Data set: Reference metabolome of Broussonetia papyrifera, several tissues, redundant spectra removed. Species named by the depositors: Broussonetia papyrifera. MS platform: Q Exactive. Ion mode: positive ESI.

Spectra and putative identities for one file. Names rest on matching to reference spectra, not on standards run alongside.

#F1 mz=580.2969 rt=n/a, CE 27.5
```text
(116.071) 100 C5H10NO2+
(328.212) 54 C17H30NO5+
(562.286) 54 C26H44NO12+ loss of H2O
(70.066) 52 C4H8N+
(400.233) 46 C20H34NO7+
(285.170) 38 C15H25O5+
(81.034) 34 C5H5O+
(254.175) 28 C14H24NO3+
(193.122) 27 C12H17O2+
(382.222) 25
```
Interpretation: Ion formula probably C26H46NO13+.

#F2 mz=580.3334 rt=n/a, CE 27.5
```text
(580.333) 100 precursor
(332.280) 71 C18H38NO4+
(85.029) 21 C4H5O2+
(536.343) 20 C26H50NO10+ loss of CO2
(127.039) 16 C6H7O3+
(314.269) 16 C18H36NO3+
(69.034) 16 C4H5O+
(81.034) 14 C5H5O+
(60.045) 12 C2H6NO+
(278.248) 11 C18H32NO+
```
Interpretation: C27H50NO12+; most likely C27H49NO12 as [M+H]+. No structure assigned.

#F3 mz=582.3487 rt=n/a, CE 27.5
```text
(229.144) 100 C12H21O4+
(269.175) 79 C15H25O4+
(67.055) 79 C5H7+
(349.237) 75
(367.248) 60
(81.071) 59 C6H9+
(109.102) 55 C8H13+
(93.070) 41 C7H9+
(107.086) 33 C8H11+
(95.086) 30 C7H11+
```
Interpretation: C27H52NO12+; most likely C27H48O12 as [M+NH4]+. No structure assigned.

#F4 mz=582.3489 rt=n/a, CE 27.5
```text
(67.055) 100 C5H7+
(109.102) 80 C8H13+
(275.201) 64 C18H27O2+
(81.071) 60 C6H9+
(229.144) 51 C12H21O4+
(299.149) 45 C15H23O6+
(93.071) 43 C7H9+
(173.118) 42 C9H17O3+
(97.065) 38 C6H9O+
(91.055) 36 C7H7+
```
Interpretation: The ion is C27H52NO12+.

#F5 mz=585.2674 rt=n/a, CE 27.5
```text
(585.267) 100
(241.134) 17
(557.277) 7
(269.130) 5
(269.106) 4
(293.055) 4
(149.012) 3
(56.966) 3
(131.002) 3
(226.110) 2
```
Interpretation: Unknown.

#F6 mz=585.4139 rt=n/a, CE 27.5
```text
(275.201) 100 C18H27O2+
(293.211) 44 C18H29O3+
(93.070) 34 C7H9+
(79.055) 30 C6H7+
(81.071) 29 C6H9+
(105.070) 28 C8H9+
(69.071) 24 C5H9+
(91.055) 23 C7H7+
(95.086) 23 C7H11+
(119.086) 23 C9H11+
```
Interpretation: The ion is C36H57O6+.

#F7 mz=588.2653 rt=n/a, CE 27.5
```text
(211.097) 100 C11H15O4+
(193.086) 81 C11H13O3+
(163.075) 55 C10H11O2+
(137.060) 43 C8H9O2+
(131.049) 38 C9H7O+
(133.065) 25 C9H9O+
(105.070) 21 C8H9+
(165.091) 18 C10H13O2+
(103.055) 18 C8H7+
(150.068) 15 C9H10O2+•
```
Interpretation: The ion is C27H42NO13+.

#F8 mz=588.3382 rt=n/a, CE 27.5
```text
(109.102) 100 C8H13+
(217.195) 98
(93.070) 97 C7H9+
(105.070) 95 C8H9+
(95.086) 91 C7H11+
(119.086) 78 C9H11+
(81.071) 71 C6H9+
(161.133) 69 C12H17+
(107.086) 60 C8H11+
(147.117) 53 C11H15+
```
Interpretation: [M+NH4]+ of C29H46O11; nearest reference C(C(=O)O)C(=O)OCC=C(C)CCC1C(=C)C(OC2OC(CO)C(O)C(O)C2O)CC2C(C)(C)C(O)CCC12C, or a close isomer.

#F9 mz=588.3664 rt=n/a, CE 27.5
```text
(184.073) 100 C5H15NO4P+
(86.097) 27 C5H12N+
(125.000) 17 C2H6O4P+
(60.082) 6 C3H10N+
(588.367) 6 precursor
(104.107) 3
(71.074) 2
(98.985) 2
```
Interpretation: Lipid PC 22:3 (C30H54NO8P, [M+H]+); chains and positions are not fixed.

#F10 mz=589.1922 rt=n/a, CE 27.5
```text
(137.060) 100 C8H9O2+
(175.076) 58 C11H11O2+
(323.128) 34 C20H19O4+
(85.029) 20 C4H5O2+
(291.102) 17 C19H15O3+
(199.076) 16 C13H11O2+
(163.076) 15 C10H11O2+
(127.039) 15 C6H7O3+
(69.034) 13 C4H5O+
(231.081) 13 C17H11O+
```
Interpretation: The ion is C29H33O13+.

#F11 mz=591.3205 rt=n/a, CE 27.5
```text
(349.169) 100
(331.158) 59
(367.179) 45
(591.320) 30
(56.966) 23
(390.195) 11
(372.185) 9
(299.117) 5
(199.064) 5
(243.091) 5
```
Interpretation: No confident match or formula.

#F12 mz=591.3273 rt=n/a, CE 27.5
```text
(591.328) 100 precursor
(84.081) 94 C5H10N+
(147.044) 35 C9H7O2+
(573.318) 24 C31H45N2O8+ loss of H2O
(513.296) 21 C29H41N2O6+ loss of C2H6O3
(119.050) 8 C8H7O+
(110.097) 8 C7H12N+
(367.259) 7 C20H35N2O4+
(531.307) 7 C29H43N2O7+ loss of C2H4O2
(91.055) 7 C7H7+
```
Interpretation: C31H47N2O9+; most likely C31H46N2O9 as [M+H]+. No structure assigned.

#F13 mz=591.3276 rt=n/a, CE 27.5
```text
(591.328) 100 precursor
(84.081) 98 C5H10N+
(147.044) 35 C9H7O2+
(573.317) 31 C31H45N2O8+ loss of H2O
(513.296) 21 C29H41N2O6+ loss of C2H6O3
(119.050) 11 C8H7O+
(56.050) 8 C3H6N+
(367.260) 8 C20H35N2O4+
(91.055) 7 C7H7+
(531.306) 7
```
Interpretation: C31H47N2O9+; most likely C31H46N2O9 as [M+H]+. No structure assigned.

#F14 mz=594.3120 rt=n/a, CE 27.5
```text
(594.312) 100 precursor
(346.259) 56 C18H36NO5+
(328.248) 29
(550.322) 20
(85.029) 17 C4H5O2+
(69.034) 16 C4H5O+
(81.034) 15 C5H5O+
(127.039) 12 C6H7O3+
(94.066) 10 C6H8N+
(109.029) 10 C6H5O2+
```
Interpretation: C27H48NO13+; most likely C27H47NO13 as [M+H]+. No structure assigned.

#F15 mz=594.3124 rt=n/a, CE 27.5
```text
(328.248) 100 C18H34NO4+
(346.259) 88 C18H36NO5+
(95.086) 31 C7H11+
(81.071) 29 C6H9+
(67.055) 25 C5H7+
(109.102) 19 C8H13+
(93.070) 19 C7H9+
(310.238) 18
(121.101) 17 C9H13+
(91.055) 16 C7H7+
```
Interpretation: C27H48NO13+; most likely C27H47NO13 as [M+H]+. No structure assigned.

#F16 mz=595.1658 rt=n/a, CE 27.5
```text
(457.113) 100 C23H21O10+
(325.071) 90 C18H13O6+
(295.060) 79 C17H11O5+
(337.071) 60 C19H13O6+
(379.082) 49
(307.060) 45 C18H11O5+
(409.092) 41
(427.103) 35 C22H19O9+
(321.076) 30 C19H13O5+
(349.071) 30
```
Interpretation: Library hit: Vicenin 2; C27H30O15; [M+H]+; O=c1cc(-c2ccc(O)cc2)oc2c(C3OC(CO)C(O)C(O)C3O)c(O)c(C3OC(CO)C(O)C(O)C3O)c(O)c12. Alternative with the same formula: 5,7-dihydroxy-3-(4-hydroxyphenyl)-6,8-bis[3,4,5-trihydroxy-6-(hydroxymethyl)oxan-2-yl]chromen-4-one (O=c1c(-c2ccc(O)cc2)coc2c(C3OC(CO)C(O)C(O)C3O)c(O)c(C3OC(CO)C(O)C(O)C3O)c(O)c12).

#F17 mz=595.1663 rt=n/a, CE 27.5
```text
(457.113) 100 C23H21O10+
(325.071) 94 C18H13O6+
(295.060) 71 C17H11O5+
(337.071) 62 C19H13O6+
(307.060) 50 C18H11O5+
(409.092) 47
(379.081) 46
(427.104) 36 C22H19O9+
(349.070) 33
(121.029) 30 C7H5O2+
```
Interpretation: [M+H]+ of Vicenin 2 (C27H30O15); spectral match. O=c1cc(-c2ccc(O)cc2)oc2c(C3OC(CO)C(O)C(O)C3O)c(O)c(C3OC(CO)C(O)C(O)C3O)c(O)c12

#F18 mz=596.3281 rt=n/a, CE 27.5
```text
(67.055) 100 C5H7+
(109.102) 75 C8H13+
(229.144) 62 C12H21O4+
(55.055) 47 C4H7+
(301.165) 42 C15H25O6+
(125.096) 41 C8H13O+
(173.117) 33 C9H17O3+
(97.102) 29 C7H13+
(81.071) 29 C6H9+
(79.055) 27 C6H7+
```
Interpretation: C27H50NO13+; most likely C27H46O13 as [M+NH4]+. No structure assigned.

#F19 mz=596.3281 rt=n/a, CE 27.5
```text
(67.055) 100 C5H7+
(109.102) 81 C8H13+
(229.144) 48 C12H21O4+
(81.071) 46 C6H9+
(173.118) 42 C9H17O3+
(55.055) 40 C4H7+
(125.096) 39 C8H13O+
(257.138) 37 C13H21O5+
(85.029) 34 C4H5O2+
(79.055) 33 C6H7+
```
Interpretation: C27H50NO13+; most likely C27H46O13 as [M+NH4]+. No structure assigned.

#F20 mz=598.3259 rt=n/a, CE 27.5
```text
(263.237) 100 C18H31O+
(81.071) 89 C6H9+
(95.086) 75 C7H11+
(67.055) 74 C5H7+
(337.274) 66 C21H37O3+
(245.227) 65 C18H29+
(109.102) 39 C8H13+
(69.071) 28 C5H9+
(93.070) 27 C7H9+
(121.102) 23 C9H13+
```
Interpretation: The ion is C27H52NO11S+.

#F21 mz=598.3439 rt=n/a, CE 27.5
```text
(67.055) 100 C5H7+
(109.102) 82 C8H13+
(229.144) 77 C12H21O4+
(55.055) 49 C4H7+
(301.165) 47 C15H25O6+
(125.096) 43 C8H13O+
(173.117) 40 C9H17O3+
(97.102) 36 C7H13+
(81.071) 31 C6H9+
(79.055) 26 C6H7+
```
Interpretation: C27H52NO13+; most likely C27H48O13 as [M+NH4]+. No structure assigned.

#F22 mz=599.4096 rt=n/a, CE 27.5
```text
(167.107) 100 C10H15O2+
(599.412) 92 precursor
(121.101) 59 C9H13+
(93.070) 43 C7H9+
(105.070) 41 C8H9+
(119.086) 34 C9H11+
(233.153) 30
(145.101) 30 C11H13+
(221.155) 24 C14H21O2+
(107.086) 23 C8H11+
```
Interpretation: The ion is C40H55O4+.

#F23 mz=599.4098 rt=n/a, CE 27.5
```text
(599.410) 100 precursor
(167.107) 75 C10H15O2+
(121.102) 47 C9H13+
(93.071) 35 C7H9+
(119.086) 32 C9H11+
(105.070) 30 C8H9+
(233.154) 26 C15H21O2+
(221.153) 25
(107.086) 24 C8H11+
(581.398) 23
```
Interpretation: The ion is C40H55O4+. Likely class: Prenol lipids.

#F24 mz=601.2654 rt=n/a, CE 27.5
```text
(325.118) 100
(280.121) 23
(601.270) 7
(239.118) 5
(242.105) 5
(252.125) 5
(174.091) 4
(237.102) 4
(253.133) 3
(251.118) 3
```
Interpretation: No annotation.

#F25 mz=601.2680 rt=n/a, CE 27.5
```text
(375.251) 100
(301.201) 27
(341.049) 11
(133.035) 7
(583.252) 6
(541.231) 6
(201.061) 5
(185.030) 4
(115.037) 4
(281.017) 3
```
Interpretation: Unknown.

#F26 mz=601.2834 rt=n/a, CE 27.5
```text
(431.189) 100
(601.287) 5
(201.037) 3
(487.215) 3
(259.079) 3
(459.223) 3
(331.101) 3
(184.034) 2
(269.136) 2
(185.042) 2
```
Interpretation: Not annotated.

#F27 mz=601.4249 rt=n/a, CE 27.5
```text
(105.070) 100 C8H9+
(121.102) 88 C9H13+
(119.086) 84 C9H11+
(107.086) 78 C8H11+
(93.070) 73 C7H9+
(145.101) 72 C11H13+
(133.101) 65 C10H13+
(91.055) 63 C7H7+
(167.107) 56 C10H15O2+
(157.101) 54 C12H13+
```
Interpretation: The ion is C40H57O4+. Likely class: Prenol lipids.

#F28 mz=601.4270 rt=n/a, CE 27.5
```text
(119.086) 100 C9H11+
(105.070) 95 C8H9+
(93.071) 90 C7H9+
(121.101) 88 C9H13+
(107.086) 79 C8H11+
(145.101) 75 C11H13+
(81.071) 72 C6H9+
(291.196) 68 C18H27O3+
(91.055) 63 C7H7+
(133.101) 60 C10H13+
```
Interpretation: The ion is C40H57O4+.

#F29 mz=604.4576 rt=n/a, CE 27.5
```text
(275.201) 100 C18H27O2+
(293.211) 46
(93.071) 37 C7H9+
(79.055) 36 C6H7+
(105.070) 35 C8H9+
(91.055) 35 C7H7+
(119.086) 32 C9H11+
(81.071) 30 C6H9+
(133.101) 30 C10H13+
(67.055) 26 C5H7+
```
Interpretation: C36H62NO6+; most likely C36H58O6 as [M+NH4]+. No structure assigned.

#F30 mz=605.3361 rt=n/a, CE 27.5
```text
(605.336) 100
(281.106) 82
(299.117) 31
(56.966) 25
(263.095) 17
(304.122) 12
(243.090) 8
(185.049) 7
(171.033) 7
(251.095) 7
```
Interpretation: Unknown.
